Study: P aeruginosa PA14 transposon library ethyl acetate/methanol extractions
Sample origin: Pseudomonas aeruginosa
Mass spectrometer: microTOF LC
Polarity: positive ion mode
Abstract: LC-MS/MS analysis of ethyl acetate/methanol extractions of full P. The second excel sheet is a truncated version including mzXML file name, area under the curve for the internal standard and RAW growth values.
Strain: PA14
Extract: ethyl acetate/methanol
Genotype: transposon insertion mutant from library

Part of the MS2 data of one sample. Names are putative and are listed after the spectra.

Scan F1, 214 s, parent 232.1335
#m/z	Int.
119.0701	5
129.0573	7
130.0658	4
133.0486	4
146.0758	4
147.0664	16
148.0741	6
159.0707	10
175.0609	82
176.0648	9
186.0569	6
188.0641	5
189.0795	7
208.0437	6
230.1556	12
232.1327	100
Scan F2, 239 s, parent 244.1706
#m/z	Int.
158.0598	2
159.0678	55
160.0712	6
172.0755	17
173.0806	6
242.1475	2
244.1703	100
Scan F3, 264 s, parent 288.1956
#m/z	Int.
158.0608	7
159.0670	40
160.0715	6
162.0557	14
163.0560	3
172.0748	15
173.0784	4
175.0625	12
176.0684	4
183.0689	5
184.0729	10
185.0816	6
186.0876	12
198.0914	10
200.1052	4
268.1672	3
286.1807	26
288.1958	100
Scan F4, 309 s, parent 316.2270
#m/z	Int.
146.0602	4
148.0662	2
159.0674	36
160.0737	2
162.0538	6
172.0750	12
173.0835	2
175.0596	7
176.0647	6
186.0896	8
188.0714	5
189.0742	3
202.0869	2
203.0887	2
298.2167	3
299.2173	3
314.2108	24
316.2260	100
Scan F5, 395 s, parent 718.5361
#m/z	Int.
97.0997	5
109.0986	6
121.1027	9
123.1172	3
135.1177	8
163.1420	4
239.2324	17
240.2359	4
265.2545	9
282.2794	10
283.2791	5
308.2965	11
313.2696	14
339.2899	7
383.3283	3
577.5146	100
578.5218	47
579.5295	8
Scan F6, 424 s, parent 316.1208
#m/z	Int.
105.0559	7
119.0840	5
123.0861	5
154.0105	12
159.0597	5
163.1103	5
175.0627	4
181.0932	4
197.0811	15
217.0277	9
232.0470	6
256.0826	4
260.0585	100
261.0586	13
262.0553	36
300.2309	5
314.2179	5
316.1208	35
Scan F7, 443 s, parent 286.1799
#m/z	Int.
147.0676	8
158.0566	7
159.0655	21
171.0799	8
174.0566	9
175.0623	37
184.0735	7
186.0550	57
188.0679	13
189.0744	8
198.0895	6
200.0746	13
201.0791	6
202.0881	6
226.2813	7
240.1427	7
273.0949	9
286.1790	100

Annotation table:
F1 (232.1335): Likely formula C14H17NO2 ([M+H]+, ion C14H18NO2+).
Peak formulas, by exact mass: m/z 232.1327 precursor | m/z 148.0741 C9H10NO+ loss of C5H8O | m/z 130.0658 C9H8N+ loss of C5H10O2
Candidates for C14H17NO2 [M+H]+, with the chance of each: 9% 8-methoxy-2-(2-methylpropyl)-1H-quinolin-4-one, COc1cccc2c(=O)cc(CC(C)C)[nH]c12 | 7% 2-butyl-6-methoxy-1H-quinolin-4-one, CCCCc1cc(=O)c2cc(OC)ccc2[nH]1 | 6% 3-hydroxy-2-pentyl-1H-quinolin-4-one, CCCCCc1nc2ccccc2c(O)c1O (in silico) | 5% 6-methoxy-2-(2-methylpropyl)-1H-quinolin-4-one, COc1ccc2[nH]c(CC(C)C)cc(=O)c2c1 | 73% not listed
F2 (244.1706): [M+H]+ of C16H21NO: HHQ, CCCCCCCc1cc(=O)c2ccccc2[nH]1.
Peak formulas, by exact mass: m/z 244.1703 precursor | m/z 172.0755 C11H10NO+ loss of C5H12
Candidates for C16H21NO [M+H]+, with the chance of each: 99% HHQ, CCCCCCCc1cc(=O)c2ccccc2[nH]1 | 1% not listed
F3 (288.1956): The ion is C18H26NO2+.
Peak formulas, by exact mass: m/z 288.1958 precursor | m/z 200.1052 C13H14NO+ loss of C5H12O | m/z 172.0748 C11H10NO+ loss of C7H16O | m/z 162.0557 C9H8NO2+ loss of C9H18 | m/z 158.0608 C10H8NO+ loss of C8H18O
F4 (316.2270): Likely formula C20H29NO2 ([M+H]+, ion C20H30NO2+).
Peak formulas, by exact mass: m/z 316.2260 precursor | m/z 298.2167 C20H28NO+ loss of H2O | m/z 202.0869 C12H12NO2+ loss of C8H18 | m/z 188.0714 C11H10NO2+ loss of C9H20 | m/z 186.0896 C12H12NO+ loss of C8H18O | m/z 172.0750 C11H10NO+ loss of C9H20O | m/z 162.0538 C9H8NO2+ loss of C11H22 | m/z 146.0602 C9H8NO+ loss of C11H22O
Candidates for C20H29NO2 [M+H]+, with the chance of each: 50% 1-hydroxy-2-undecylquinolin-4-one, CCCCCCCCCCCc1cc(=O)c2ccccc2n1O | 7% 3-hydroxy-2-undecyl-1H-quinolin-4-one, CCCCCCCCCCCc1[nH]c2ccccc2c(=O)c1O | 4% 2-decyl-1-hydroxy-3-methylquinolin-4-one, CCCCCCCCCCc1c(C)c(=O)c2ccccc2n1O | 39% not listed
F5 (718.5361): Likely formula C39H76NO8P ([M+H]+, ion C39H77NO8P+).
Peak formulas, by exact mass: m/z 578.5218 C33H73NO4P+ loss of C6H4O4 | m/z 339.2899 C21H39O3+ | m/z 308.2965 C20H38NO+ | m/z 282.2794 C18H36NO+ | m/z 265.2545 C18H33O+ | m/z 135.1177 C10H15+ | m/z 121.1027 C9H13+ | m/z 97.0997 C7H13+
F6 (316.1208): [M+H]+ of C17H18ClN3O: Bumetrizole, Cc1cc(-n2nc3ccc(Cl)cc3n2)c(O)c(C(C)(C)C)c1.
Peak formulas, by exact mass: m/z 316.1208 precursor | m/z 260.0585 C13H11ClN3O+ loss of C4H8 | m/z 175.0627 C7H12ClN2O+ loss of C10H7N | m/z 119.0840 C9H11+ loss of C8H8ClN3O
Candidates for C17H18ClN3O [M+H]+, with the chance of each: 100% Bumetrizole, Cc1cc(-n2nc3ccc(Cl)cc3n2)c(O)c(C(C)(C)C)c1 | 0% not listed
F7 (286.1799): Likely formula C18H23NO2 ([M+H]+, ion C18H24NO2+).
Peak formulas, by exact mass: m/z 286.1790 precursor | m/z 202.0881 C12H12NO2+ loss of C6H12 | m/z 198.0895 C13H12NO+ loss of C5H12O | m/z 186.0550 C11H8NO2+ loss of C7H16 | m/z 184.0735 C12H10NO+ loss of C6H14O | m/z 174.0566 C10H8NO2+ loss of C8H16 | m/z 171.0799 C12H11O+ loss of C6H13NO
Candidates for C18H23NO2 [M+H]+, with the chance of each: 30% 1-hydroxy-2-(non-1-en-1-yl)quinolin-4-one, CCCCCCCC=Cc1cc(=O)c2ccccc2n1O | 8% CCCCCCCC=Cc1[nH]c2ccccc2c(=O)c1O (in silico) | 62% not listed
